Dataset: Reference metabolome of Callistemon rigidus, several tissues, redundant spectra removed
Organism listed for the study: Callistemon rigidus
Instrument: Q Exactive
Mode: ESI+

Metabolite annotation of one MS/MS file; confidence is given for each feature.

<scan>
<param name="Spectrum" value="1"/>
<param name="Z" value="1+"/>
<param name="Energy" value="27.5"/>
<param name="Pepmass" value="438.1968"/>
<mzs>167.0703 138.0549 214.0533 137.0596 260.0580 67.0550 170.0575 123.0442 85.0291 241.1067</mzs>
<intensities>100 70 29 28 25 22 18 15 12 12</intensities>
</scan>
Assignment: Ion formula C18H32NO11+; adduct and structure open. Estimated probability 0.92.
Assigned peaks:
67.0550: C5H7+
85.0291: C4H5O2+
123.0442: C7H7O2+
137.0596: C8H9O2+
167.0703: C9H11O3+
170.0575: C8H10O4+•
241.1067: C12H17O5+ (C6H15NO6 lost)

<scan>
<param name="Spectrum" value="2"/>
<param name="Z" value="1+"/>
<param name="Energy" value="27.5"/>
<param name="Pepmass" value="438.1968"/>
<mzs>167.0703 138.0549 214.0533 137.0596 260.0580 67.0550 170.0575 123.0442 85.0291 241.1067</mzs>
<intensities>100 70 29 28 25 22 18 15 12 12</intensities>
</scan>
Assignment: Ion formula C18H32NO11+; adduct and structure open. Estimated probability 0.92.
Assigned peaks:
67.0550: C5H7+
85.0291: C4H5O2+
123.0442: C7H7O2+
137.0596: C8H9O2+
167.0703: C9H11O3+
170.0575: C8H10O4+•
241.1067: C12H17O5+ (C6H15NO6 lost)

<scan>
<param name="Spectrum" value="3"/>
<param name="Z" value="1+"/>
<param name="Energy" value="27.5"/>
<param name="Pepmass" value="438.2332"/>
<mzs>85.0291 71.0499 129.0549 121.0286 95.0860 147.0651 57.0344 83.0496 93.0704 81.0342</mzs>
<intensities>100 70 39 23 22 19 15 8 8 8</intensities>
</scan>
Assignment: Likely formula C19H32O10 ([M+NH4]+, ion C19H36NO10+). Estimated probability 0.98.
Assigned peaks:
57.0344: C3H5O+
71.0499: C4H7O+
81.0342: C5H5O+
83.0496: C5H7O+
85.0291: C4H5O2+
93.0704: C7H9+
95.0860: C7H11+
121.0286: C7H5O2+
129.0549: C6H9O3+
147.0651: C6H11O4+
